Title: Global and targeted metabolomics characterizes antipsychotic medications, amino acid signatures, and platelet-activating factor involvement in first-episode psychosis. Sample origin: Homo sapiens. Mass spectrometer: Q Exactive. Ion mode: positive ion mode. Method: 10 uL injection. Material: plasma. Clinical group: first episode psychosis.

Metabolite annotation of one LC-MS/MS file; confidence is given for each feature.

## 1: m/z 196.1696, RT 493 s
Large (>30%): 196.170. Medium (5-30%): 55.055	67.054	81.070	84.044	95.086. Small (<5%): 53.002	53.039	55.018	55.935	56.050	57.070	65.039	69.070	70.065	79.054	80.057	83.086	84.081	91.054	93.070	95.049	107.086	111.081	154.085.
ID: Ion formula C12H22NO+; adduct and structure open. Confidence 1.00.

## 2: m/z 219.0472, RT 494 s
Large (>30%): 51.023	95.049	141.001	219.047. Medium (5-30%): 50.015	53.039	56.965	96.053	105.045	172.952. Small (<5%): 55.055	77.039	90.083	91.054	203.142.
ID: C12H10O2S, seen as [M+H]+; assigned to Diphenylsulfone, O=S(=O)(c1ccccc1)c1ccccc1. Class: Benzene and substituted derivatives. Confidence 0.92.
Ranked candidates for C12H10O2S [M+H]+: 92% Diphenylsulfone, O=S(=O)(c1ccccc1)c1ccccc1; 8% not listed

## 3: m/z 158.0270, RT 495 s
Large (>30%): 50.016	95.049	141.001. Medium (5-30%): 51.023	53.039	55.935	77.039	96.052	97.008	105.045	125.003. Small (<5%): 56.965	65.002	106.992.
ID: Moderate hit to Benzenesulfonamide, c1ccc(S(N)(=O)=O)cc1; C6H7NO2S as [M+H]+. The formula is firmer than the structure.

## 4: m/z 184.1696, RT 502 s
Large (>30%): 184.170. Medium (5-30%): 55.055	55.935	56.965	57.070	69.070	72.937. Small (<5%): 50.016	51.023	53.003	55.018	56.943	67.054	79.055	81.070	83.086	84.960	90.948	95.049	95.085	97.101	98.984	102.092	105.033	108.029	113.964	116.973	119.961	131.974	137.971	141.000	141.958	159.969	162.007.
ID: Ion formula C11H22NO+; adduct and structure open. Confidence 0.98.

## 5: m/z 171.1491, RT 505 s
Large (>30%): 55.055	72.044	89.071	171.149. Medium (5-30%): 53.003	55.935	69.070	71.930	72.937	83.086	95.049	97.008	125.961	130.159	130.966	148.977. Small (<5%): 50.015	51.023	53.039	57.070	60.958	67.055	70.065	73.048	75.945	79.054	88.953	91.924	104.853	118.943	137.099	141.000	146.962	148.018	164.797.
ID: Ion C9H19N2O+, likely [M+H]+ of C9H18N2O; structure open. Confidence 0.94.
Ranked candidates for C9H18N2O [M+H]+: 30% 3-Cyclohexyl-1,1-dimethylurea, CN(C)C(=O)NC1CCCCC1; 3% N,N,4,4,6-pentamethyl-5,6-dihydro-1,3-oxazin-2-amine, CC1CC(C)(C)N=C(N(C)C)O1; 67% not listed

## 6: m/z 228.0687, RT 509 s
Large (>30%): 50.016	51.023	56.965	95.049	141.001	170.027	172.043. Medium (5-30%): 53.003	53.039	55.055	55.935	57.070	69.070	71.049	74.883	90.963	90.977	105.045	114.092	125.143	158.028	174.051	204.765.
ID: Ion C10H14NO3S+, likely [M+H]+ of C10H13NO3S; structure open. Class: Benzene and substituted derivatives. Confidence 0.97.
Ranked candidates for C10H13NO3S [M+H]+: 36% N-(3-oxobutyl)benzenesulfonamide, CC(=O)CCNS(=O)(=O)c1ccccc1; 64% not listed

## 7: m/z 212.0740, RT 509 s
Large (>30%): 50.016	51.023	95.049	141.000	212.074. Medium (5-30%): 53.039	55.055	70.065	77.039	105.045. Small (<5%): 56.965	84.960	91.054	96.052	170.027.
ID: Tentative composition C10H14NO2S+. Confidence 0.54.
Ranked candidates for C10H13NO2S [M+H]+: 44% 1-(benzenesulfonyl)pyrrolidine, O=S(=O)(c1ccccc1)N1CCCC1; 56% not listed

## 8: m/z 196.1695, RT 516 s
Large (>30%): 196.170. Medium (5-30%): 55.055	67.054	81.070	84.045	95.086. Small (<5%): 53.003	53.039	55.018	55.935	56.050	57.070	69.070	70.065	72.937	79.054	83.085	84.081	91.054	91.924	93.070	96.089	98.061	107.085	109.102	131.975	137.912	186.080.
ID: Ion formula C12H22NO+; adduct and structure open. Confidence 1.00.

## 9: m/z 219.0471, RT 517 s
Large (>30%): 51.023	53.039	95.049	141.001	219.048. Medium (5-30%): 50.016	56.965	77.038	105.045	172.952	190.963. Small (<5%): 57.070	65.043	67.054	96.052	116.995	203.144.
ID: C12H10O2S, seen as [M+H]+; assigned to Diphenylsulfone, O=S(=O)(c1ccccc1)c1ccccc1. Class: Benzene and substituted derivatives. Confidence 0.92.
Ranked candidates for C12H10O2S [M+H]+: 92% Diphenylsulfone, O=S(=O)(c1ccccc1)c1ccccc1; 8% not listed

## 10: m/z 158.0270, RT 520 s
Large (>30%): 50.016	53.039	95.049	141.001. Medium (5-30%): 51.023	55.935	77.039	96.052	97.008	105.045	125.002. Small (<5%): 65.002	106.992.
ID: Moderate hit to Benzenesulfonamide, NS(=O)(=O)c1ccccc1; C6H7NO2S as [M+H]+. The formula is firmer than the structure.

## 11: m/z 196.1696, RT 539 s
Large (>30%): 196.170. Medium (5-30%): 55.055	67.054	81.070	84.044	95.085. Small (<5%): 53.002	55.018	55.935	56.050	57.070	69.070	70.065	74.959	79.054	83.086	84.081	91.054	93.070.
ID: Ion C12H22NO+, likely [M+H]+ of C12H21NO; structure open. Confidence 0.75.
Ranked candidates for C12H21NO [M+H]+: 17% 5-[(E)-oct-1-enyl]pyrrolidin-2-one, CCCCCCC=CC1CCC(=O)N1; 83% not listed

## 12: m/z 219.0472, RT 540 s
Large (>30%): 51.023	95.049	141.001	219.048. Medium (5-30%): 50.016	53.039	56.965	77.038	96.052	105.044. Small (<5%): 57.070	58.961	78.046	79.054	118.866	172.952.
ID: C12H10O2S, seen as [M+H]+; assigned to Diphenylsulfone, O=S(=O)(c1ccccc1)c1ccccc1. Class: Benzene and substituted derivatives. Confidence 0.93.
Ranked candidates for C12H10O2S [M+H]+: 93% Diphenylsulfone, O=S(=O)(c1ccccc1)c1ccccc1; 7% not listed

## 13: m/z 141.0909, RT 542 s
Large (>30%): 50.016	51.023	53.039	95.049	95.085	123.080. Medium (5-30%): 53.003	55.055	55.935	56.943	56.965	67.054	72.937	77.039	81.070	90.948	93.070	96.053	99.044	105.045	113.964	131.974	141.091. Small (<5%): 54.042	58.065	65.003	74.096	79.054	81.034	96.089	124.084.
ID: Ion formula C8H13O2+; adduct and structure open. Confidence 1.00.

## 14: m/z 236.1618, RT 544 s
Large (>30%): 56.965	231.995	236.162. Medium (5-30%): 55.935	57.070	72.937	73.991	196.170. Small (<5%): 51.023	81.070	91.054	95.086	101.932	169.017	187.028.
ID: No confident match or formula.

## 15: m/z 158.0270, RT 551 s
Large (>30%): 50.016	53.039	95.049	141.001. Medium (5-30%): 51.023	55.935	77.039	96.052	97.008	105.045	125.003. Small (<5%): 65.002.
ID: Formula C6H7NO2S, ion [M+H]+. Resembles Benzenesulfonamide (NS(=O)(=O)c1ccccc1) but not peak for peak; possibly an isomer.

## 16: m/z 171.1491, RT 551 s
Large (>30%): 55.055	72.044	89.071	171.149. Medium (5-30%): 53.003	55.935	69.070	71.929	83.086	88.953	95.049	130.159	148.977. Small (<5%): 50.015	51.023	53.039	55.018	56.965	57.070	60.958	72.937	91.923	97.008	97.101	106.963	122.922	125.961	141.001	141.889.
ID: Ion C9H19N2O+, likely [M+H]+ of C9H18N2O; structure open. Confidence 0.95.
Ranked candidates for C9H18N2O [M+H]+: 39% 3-Cyclohexyl-1,1-dimethylurea, CN(C)C(=O)NC1CCCCC1; 61% not listed

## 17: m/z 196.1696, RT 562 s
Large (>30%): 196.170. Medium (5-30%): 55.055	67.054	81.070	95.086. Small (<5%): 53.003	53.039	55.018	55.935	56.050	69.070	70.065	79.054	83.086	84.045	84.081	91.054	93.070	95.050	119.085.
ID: Ion C12H22NO+, likely [M+H]+ of C12H21NO; structure open. Confidence 0.75.
Ranked candidates for C12H21NO [M+H]+: 17% 5-[(E)-oct-1-enyl]pyrrolidin-2-one, CCCCCCC=CC1CCC(=O)N1; 83% not listed

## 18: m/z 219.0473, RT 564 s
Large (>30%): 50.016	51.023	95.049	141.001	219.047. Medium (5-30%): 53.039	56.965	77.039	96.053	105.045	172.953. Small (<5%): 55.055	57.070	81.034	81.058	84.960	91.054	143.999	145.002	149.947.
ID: C12H10O2S, seen as [M+H]+; assigned to Diphenylsulfone, O=S(=O)(c1ccccc1)c1ccccc1. Class: Benzene and substituted derivatives. Confidence 0.92.
Ranked candidates for C12H10O2S [M+H]+: 92% Diphenylsulfone, O=S(=O)(c1ccccc1)c1ccccc1; 8% not listed
